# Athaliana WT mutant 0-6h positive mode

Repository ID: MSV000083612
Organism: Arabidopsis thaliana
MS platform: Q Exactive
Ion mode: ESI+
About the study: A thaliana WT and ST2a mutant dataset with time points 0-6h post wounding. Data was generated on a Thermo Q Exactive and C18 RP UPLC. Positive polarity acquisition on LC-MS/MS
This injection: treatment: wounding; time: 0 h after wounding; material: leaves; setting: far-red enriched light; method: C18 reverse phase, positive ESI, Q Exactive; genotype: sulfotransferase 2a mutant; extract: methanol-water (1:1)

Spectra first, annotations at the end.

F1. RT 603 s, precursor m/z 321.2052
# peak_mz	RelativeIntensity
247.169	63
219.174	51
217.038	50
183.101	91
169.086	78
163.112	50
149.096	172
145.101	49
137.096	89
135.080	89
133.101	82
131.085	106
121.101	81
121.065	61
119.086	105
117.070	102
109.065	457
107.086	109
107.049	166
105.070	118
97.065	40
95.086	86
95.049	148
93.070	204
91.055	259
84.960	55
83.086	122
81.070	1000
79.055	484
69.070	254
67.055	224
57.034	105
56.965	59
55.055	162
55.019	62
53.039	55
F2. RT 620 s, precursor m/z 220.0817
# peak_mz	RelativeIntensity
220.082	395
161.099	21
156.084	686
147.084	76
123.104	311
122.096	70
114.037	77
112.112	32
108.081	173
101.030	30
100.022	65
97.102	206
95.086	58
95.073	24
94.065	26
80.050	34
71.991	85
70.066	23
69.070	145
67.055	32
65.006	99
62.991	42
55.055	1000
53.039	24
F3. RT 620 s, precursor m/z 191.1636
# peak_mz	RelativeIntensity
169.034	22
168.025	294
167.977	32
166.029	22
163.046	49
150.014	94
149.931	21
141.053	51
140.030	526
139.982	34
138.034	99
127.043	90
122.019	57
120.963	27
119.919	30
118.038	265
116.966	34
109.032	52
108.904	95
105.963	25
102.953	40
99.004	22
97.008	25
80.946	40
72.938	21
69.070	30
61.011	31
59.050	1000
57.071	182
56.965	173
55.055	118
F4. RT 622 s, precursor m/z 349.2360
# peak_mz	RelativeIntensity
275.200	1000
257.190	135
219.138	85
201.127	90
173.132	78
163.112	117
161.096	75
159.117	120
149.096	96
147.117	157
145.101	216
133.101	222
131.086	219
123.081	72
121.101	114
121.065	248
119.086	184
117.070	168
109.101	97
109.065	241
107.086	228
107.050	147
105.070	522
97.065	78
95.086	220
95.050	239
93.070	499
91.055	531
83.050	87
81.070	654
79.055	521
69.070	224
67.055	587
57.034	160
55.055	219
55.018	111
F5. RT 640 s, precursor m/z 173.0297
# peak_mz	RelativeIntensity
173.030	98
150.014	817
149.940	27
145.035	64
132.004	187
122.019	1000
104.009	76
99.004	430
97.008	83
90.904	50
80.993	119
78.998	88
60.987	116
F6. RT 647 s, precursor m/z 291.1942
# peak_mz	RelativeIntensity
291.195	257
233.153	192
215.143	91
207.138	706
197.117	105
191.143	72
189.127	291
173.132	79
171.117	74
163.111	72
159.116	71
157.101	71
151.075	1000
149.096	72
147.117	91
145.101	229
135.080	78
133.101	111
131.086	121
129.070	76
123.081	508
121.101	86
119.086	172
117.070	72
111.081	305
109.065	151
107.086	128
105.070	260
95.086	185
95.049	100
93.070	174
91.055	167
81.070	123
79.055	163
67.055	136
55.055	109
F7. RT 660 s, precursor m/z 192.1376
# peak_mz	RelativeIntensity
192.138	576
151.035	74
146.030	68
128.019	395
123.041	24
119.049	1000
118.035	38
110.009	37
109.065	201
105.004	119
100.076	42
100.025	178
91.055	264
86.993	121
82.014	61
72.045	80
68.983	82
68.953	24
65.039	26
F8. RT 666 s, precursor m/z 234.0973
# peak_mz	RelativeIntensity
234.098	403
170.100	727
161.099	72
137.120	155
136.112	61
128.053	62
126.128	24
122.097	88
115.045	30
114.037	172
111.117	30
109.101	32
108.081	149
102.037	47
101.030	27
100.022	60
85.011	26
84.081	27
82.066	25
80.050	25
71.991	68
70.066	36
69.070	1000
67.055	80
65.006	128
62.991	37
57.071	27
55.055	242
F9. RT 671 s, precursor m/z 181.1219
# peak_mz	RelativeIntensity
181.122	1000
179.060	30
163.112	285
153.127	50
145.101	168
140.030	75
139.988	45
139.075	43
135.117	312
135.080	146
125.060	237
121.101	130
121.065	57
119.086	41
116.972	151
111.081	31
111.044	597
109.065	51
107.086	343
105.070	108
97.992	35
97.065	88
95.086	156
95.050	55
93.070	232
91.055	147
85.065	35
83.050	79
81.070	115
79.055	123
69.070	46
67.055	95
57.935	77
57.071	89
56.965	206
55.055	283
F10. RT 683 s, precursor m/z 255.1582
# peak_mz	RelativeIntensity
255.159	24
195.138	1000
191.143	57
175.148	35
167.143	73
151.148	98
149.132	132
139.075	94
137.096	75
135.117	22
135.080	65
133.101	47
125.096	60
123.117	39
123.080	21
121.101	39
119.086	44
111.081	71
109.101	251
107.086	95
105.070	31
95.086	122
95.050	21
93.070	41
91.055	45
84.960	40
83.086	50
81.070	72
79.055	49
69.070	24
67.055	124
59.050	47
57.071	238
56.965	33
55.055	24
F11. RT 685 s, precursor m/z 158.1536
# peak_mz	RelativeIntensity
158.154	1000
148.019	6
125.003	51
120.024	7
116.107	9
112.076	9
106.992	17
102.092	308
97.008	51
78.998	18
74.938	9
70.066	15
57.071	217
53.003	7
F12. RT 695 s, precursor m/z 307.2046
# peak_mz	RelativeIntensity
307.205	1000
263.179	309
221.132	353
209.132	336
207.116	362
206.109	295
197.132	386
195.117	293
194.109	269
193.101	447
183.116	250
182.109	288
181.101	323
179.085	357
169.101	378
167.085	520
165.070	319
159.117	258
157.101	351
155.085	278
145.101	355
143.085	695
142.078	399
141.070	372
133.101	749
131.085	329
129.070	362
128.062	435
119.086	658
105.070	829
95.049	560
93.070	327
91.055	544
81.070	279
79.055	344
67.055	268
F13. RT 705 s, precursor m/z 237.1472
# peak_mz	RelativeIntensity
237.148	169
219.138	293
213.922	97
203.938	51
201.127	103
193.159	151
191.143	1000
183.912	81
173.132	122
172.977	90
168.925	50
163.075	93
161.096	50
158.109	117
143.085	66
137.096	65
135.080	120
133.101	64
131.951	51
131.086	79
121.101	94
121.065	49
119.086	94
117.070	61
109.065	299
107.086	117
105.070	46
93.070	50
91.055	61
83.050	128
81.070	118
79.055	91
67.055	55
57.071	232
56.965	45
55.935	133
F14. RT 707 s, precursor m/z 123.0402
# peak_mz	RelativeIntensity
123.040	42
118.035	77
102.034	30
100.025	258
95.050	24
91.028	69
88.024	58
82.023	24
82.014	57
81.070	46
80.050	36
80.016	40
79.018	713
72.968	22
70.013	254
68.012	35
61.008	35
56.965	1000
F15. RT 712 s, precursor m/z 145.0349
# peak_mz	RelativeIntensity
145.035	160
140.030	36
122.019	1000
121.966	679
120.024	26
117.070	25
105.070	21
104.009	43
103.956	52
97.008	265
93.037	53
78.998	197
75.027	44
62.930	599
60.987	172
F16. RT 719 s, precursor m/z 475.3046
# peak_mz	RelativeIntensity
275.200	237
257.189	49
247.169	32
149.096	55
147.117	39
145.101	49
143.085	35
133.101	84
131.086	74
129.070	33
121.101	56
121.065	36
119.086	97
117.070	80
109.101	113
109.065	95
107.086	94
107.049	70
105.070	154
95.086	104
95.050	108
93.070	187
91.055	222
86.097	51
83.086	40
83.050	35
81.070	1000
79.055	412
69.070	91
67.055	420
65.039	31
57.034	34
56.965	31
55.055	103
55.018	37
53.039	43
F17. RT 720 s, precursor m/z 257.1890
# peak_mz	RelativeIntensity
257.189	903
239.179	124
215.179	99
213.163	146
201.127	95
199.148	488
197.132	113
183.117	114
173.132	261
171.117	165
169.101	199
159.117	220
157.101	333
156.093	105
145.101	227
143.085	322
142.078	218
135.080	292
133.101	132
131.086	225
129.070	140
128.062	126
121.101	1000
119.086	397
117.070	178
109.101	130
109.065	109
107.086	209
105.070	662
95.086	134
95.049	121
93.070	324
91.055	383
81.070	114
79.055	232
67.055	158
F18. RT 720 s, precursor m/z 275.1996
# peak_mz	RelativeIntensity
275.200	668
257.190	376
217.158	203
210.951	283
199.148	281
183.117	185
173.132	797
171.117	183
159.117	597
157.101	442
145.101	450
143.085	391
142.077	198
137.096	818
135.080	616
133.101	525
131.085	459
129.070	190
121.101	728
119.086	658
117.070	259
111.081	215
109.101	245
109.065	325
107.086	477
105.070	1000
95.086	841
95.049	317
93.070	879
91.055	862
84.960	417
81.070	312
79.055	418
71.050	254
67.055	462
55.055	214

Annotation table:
F1 (321.2052): Composition C19H29O4+; not identified further. Estimated probability 1.00.
Fragment ions: 219.174 = C15H23O+; 183.101 = C10H15O3+; 169.086 = C9H13O3+; 163.112 = C11H15O+; 149.096 = C10H13O+; 145.101 = C11H13+; 137.096 = C9H13O+; 135.080 = C9H11O+; 133.101 = C10H13+; 131.085 = C10H11+; 121.101 = C9H13+; 121.065 = C8H9O+; 119.086 = C9H11+; 117.070 = C9H9+; 109.065 = C7H9O+; 107.086 = C8H11+; 107.049 = C7H7O+; 105.070 = C8H9+; 97.065 = C6H9O+; 95.086 = C7H11+; 95.049 = C6H7O+; 93.070 = C7H9+; 91.055 = C7H7+; 83.086 = C6H11+; 81.070 = C6H9+; 79.055 = C6H7+; 69.070 = C5H9+; 67.055 = C5H7+; 57.034 = C3H5O+; 55.055 = C4H7+; 55.019 = C3H3O+; 53.039 = C4H5+
F2 (220.0817): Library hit: 7-Methylsulfinylheptyl isothiocyanate; C9H17NOS2; [M+H]+; C(CCCN=C=S)CCCS(C)=O.
Fragment ions: 220.082 = C9H18NOS2+ (precursor); 156.084 = C8H14NS+; 147.084 = C7H15OS+; 122.096 = C8H12N+; 114.037 = C5H8NS+; 112.112 = C7H14N+; 108.081 = C7H10N+; 100.022 = C4H6NS+; 97.102 = C7H13+; 95.086 = C7H11+; 80.050 = C5H6N+; 71.991 = C2H2NS+; 69.070 = C5H9+; 65.006 = CH5OS+; 55.055 = C4H7+
F3 (191.1636): C10H23O3+; most likely C10H22O3 as [M+H]+. No structure assigned. Likely class: Organooxygen compounds.
Fragment ions: 59.050 = C3H7O+; 57.071 = C4H9+; 55.055 = C4H7+
F4 (349.2360): Composition C21H33O4+; not identified further. Estimated probability 1.00.
Chance of each structure for C21H34O5 [M+H-H2O]+: CCC=CCC1C(=O)C=CC1CCCCCCCC(=O)OCC(O)CO: 0.21; none of these: 0.79
Fragment ions: 275.200 = C18H27O2+; 257.190 = C18H25O+; 219.138 = C14H19O2+; 201.127 = C14H17O+; 173.132 = C13H17+; 163.112 = C11H15O+; 161.096 = C11H13O+; 159.117 = C12H15+; 149.096 = C10H13O+; 147.117 = C11H15+; 145.101 = C11H13+; 133.101 = C10H13+; 131.086 = C10H11+; 123.081 = C8H11O+; 121.101 = C9H13+; 121.065 = C8H9O+; 119.086 = C9H11+; 117.070 = C9H9+; 109.101 = C8H13+; 109.065 = C7H9O+; 107.086 = C8H11+; 107.050 = C7H7O+; 105.070 = C8H9+; 97.065 = C6H9O+; 95.086 = C7H11+; 95.050 = C6H7O+; 93.070 = C7H9+; 91.055 = C7H7+; 83.050 = C5H7O+; 81.070 = C6H9+; 79.055 = C6H7+; 69.070 = C5H9+; 67.055 = C5H7+; 57.034 = C3H5O+; 55.055 = C4H7+; 55.018 = C3H3O+
F5 (173.0297): No annotation.
F6 (291.1942): Composition C18H27O3+; not identified further. Estimated probability 0.99.
Fragment ions: 291.195 = C18H27O3+ (precursor); 233.153 = C15H21O2+; 215.143 = C15H19O+; 207.138 = C13H19O2+; 197.117 = C11H17O3+; 189.127 = C13H17O+; 173.132 = C13H17+; 171.117 = C13H15+; 163.111 = C11H15O+; 159.116 = C12H15+; 157.101 = C12H13+; 151.075 = C9H11O2+; 149.096 = C10H13O+; 147.117 = C11H15+; 145.101 = C11H13+; 135.080 = C9H11O+; 133.101 = C10H13+; 131.086 = C10H11+; 129.070 = C10H9+; 123.081 = C8H11O+; 121.101 = C9H13+; 119.086 = C9H11+; 117.070 = C9H9+; 111.081 = C7H11O+; 109.065 = C7H9O+; 107.086 = C8H11+; 105.070 = C8H9+; 95.086 = C7H11+; 95.049 = C6H7O+; 93.070 = C7H9+; 91.055 = C7H7+; 81.070 = C6H9+; 79.055 = C6H7+; 67.055 = C5H7+; 55.055 = C4H7+
F7 (192.1376): Composition C12H18NO+; not identified further.
Fragment ions: 192.138 = C12H18NO+ (precursor); 119.049 = C8H7O+; 109.065 = C7H9O+; 100.076 = C5H10NO+; 91.055 = C7H7+; 72.045 = C3H6NO+
F8 (234.0973): Composition C10H20NOS2+; not identified further.
Fragment ions: 234.098 = C10H20NOS2+ (precursor); 170.100 = C9H16NS+; 161.099 = C8H17OS+; 136.112 = C9H14N+; 128.053 = C6H10NS+; 122.097 = C8H12N+; 114.037 = C5H8NS+; 108.081 = C7H10N+; 102.037 = C4H8NS+; 100.022 = C4H6NS+; 71.991 = C2H2NS+; 69.070 = C5H9+; 67.055 = C5H7+; 65.006 = CH5OS+; 55.055 = C4H7+
F9 (181.1219): Composition C11H17O2+; not identified further. Estimated probability 1.00.
Fragment ions: 181.122 = C11H17O2+ (precursor); 163.112 = C11H15O+; 153.127 = C10H17O+; 145.101 = C11H13+; 139.075 = C8H11O2+; 135.117 = C10H15+; 135.080 = C9H11O+; 125.060 = C7H9O2+; 121.101 = C9H13+; 121.065 = C8H9O+; 119.086 = C9H11+; 111.081 = C7H11O+; 111.044 = C6H7O2+; 109.065 = C7H9O+; 107.086 = C8H11+; 105.070 = C8H9+; 97.065 = C6H9O+; 95.086 = C7H11+; 95.050 = C6H7O+; 93.070 = C7H9+; 91.055 = C7H7+; 85.065 = C5H9O+; 83.050 = C5H7O+; 81.070 = C6H9+; 79.055 = C6H7+; 69.070 = C5H9+; 67.055 = C5H7+; 57.071 = C4H9+; 55.055 = C4H7+
F10 (255.1582): Composition C14H23O4+; not identified further.
Fragment ions: 255.159 = C14H23O4+ (precursor); 195.138 = C12H19O2+; 191.143 = C13H19O+; 167.143 = C11H19O+; 151.148 = C11H19+; 149.132 = C11H17+; 139.075 = C8H11O2+; 137.096 = C9H13O+; 135.080 = C9H11O+; 133.101 = C10H13+; 125.096 = C8H13O+; 119.086 = C9H11+; 111.081 = C7H11O+; 109.101 = C8H13+; 107.086 = C8H11+; 95.086 = C7H11+; 93.070 = C7H9+; 91.055 = C7H7+; 83.086 = C6H11+; 81.070 = C6H9+; 79.055 = C6H7+; 67.055 = C5H7+; 59.050 = C3H7O+; 57.071 = C4H9+
F11 (158.1536): C9H20NO+; most likely C9H19NO as [M+H]+. No structure assigned. Estimated probability 0.93.
Fragment ions: 158.154 = C9H20NO+ (precursor); 102.092 = C5H12NO+; 70.066 = C4H8N+; 57.071 = C4H9+
F12 (307.2046): Tentative composition C22H27O+.
Fragment ions: 307.205 = C22H27O+ (precursor); 263.179 = C20H23+; 221.132 = C17H17+; 209.132 = C16H17+; 207.116 = C16H15+; 206.109 = C16H14+•; 197.132 = C15H17+; 195.117 = C15H15+; 194.109 = C15H14+•; 193.101 = C15H13+; 183.116 = C14H15+; 182.109 = C14H14+•; 181.101 = C14H13+; 179.085 = C14H11+; 169.101 = C13H13+; 167.085 = C13H11+; 165.070 = C13H9+; 159.117 = C12H15+; 157.101 = C12H13+; 155.085 = C12H11+; 145.101 = C11H13+; 143.085 = C11H11+; 142.078 = C11H10+•; 141.070 = C11H9+; 133.101 = C10H13+; 131.085 = C10H11+; 129.070 = C10H9+; 128.062 = C10H8+•; 119.086 = C9H11+; 105.070 = C8H9+; 95.049 = C6H7O+; 93.070 = C7H9+; 91.055 = C7H7+; 81.070 = C6H9+; 79.055 = C6H7+; 67.055 = C5H7+
F13 (237.1472): Composition C14H21O3+; not identified further.
Fragment ions: 237.148 = C14H21O3+ (precursor); 219.138 = C14H19O2+; 201.127 = C14H17O+; 193.159 = C13H21O+; 191.143 = C13H19O+; 173.132 = C13H17+; 163.075 = C10H11O2+; 161.096 = C11H13O+; 158.109 = C12H14+•; 143.085 = C11H11+; 137.096 = C9H13O+; 135.080 = C9H11O+; 133.101 = C10H13+; 131.086 = C10H11+; 121.101 = C9H13+; 121.065 = C8H9O+; 119.086 = C9H11+; 117.070 = C9H9+; 109.065 = C7H9O+; 107.086 = C8H11+; 105.070 = C8H9+; 93.070 = C7H9+; 91.055 = C7H7+; 83.050 = C5H7O+; 81.070 = C6H9+; 79.055 = C6H7+; 67.055 = C5H7+; 57.071 = C4H9+
F14 (123.0402): Unknown.
F15 (145.0349): Unknown.
F16 (475.3046): Level 3: related to the [M+H]+ ion of [(2E,6Z,10Z)-7,11-bis(acetyloxymethyl)-3,15-dimethylhexadeca-2,6,10,14-tetraenyl] acetate, CC(=O)OCC=C(C)CCC=C(CCC=C(CCC=C(C)C)COC(C)=O)COC(C)=O, with +C2H2 (+26.0157 Da). Formula C28H42O6, [M+H]+. The scaffold is a hypothesis.
Fragment ions: 149.096 = C10H13O+; 145.101 = C11H13+; 143.085 = C11H11+; 133.101 = C10H13+; 131.086 = C10H11+; 129.070 = C10H9+; 121.101 = C9H13+; 121.065 = C8H9O+; 119.086 = C9H11+; 117.070 = C9H9+; 109.065 = C7H9O+; 107.086 = C8H11+; 107.049 = C7H7O+; 105.070 = C8H9+; 95.086 = C7H11+; 95.050 = C6H7O+; 93.070 = C7H9+; 91.055 = C7H7+; 83.050 = C5H7O+; 81.070 = C6H9+; 79.055 = C6H7+; 69.070 = C5H9+; 67.055 = C5H7+; 65.039 = C5H5+; 55.055 = C4H7+; 55.018 = C3H3O+; 53.039 = C4H5+
F17 (257.1890): Composition C18H25O+; not identified further. Estimated probability 1.00.
Fragment ions: 257.189 = C18H25O+ (precursor); 239.179 = C18H23+; 215.179 = C16H23+; 213.163 = C16H21+; 201.127 = C14H17O+; 199.148 = C15H19+; 197.132 = C15H17+; 183.117 = C14H15+; 173.132 = C13H17+; 171.117 = C13H15+; 169.101 = C13H13+; 159.117 = C12H15+; 157.101 = C12H13+; 156.093 = C12H12+•; 145.101 = C11H13+; 143.085 = C11H11+; 142.078 = C11H10+•; 135.080 = C9H11O+; 133.101 = C10H13+; 131.086 = C10H11+; 129.070 = C10H9+; 128.062 = C10H8+•; 121.101 = C9H13+; 119.086 = C9H11+; 117.070 = C9H9+; 109.101 = C8H13+; 109.065 = C7H9O+; 107.086 = C8H11+; 105.070 = C8H9+; 95.086 = C7H11+; 95.049 = C6H7O+; 93.070 = C7H9+; 91.055 = C7H7+; 81.070 = C6H9+; 79.055 = C6H7+; 67.055 = C5H7+
F18 (275.1996): Composition C18H27O2+; not identified further.
Fragment ions: 275.200 = C18H27O2+ (precursor); 257.190 = C18H25O+; 199.148 = C15H19+; 173.132 = C13H17+; 171.117 = C13H15+; 159.117 = C12H15+; 157.101 = C12H13+; 145.101 = C11H13+; 143.085 = C11H11+; 142.077 = C11H10+•; 137.096 = C9H13O+; 135.080 = C9H11O+; 133.101 = C10H13+; 131.085 = C10H11+; 129.070 = C10H9+; 121.101 = C9H13+; 119.086 = C9H11+; 117.070 = C9H9+; 111.081 = C7H11O+; 109.101 = C8H13+; 109.065 = C7H9O+; 107.086 = C8H11+; 105.070 = C8H9+; 95.086 = C7H11+; 95.049 = C6H7O+; 93.070 = C7H9+; 91.055 = C7H7+; 81.070 = C6H9+; 79.055 = C6H7+; 71.050 = C4H7O+; 67.055 = C5H7+; 55.055 = C4H7+
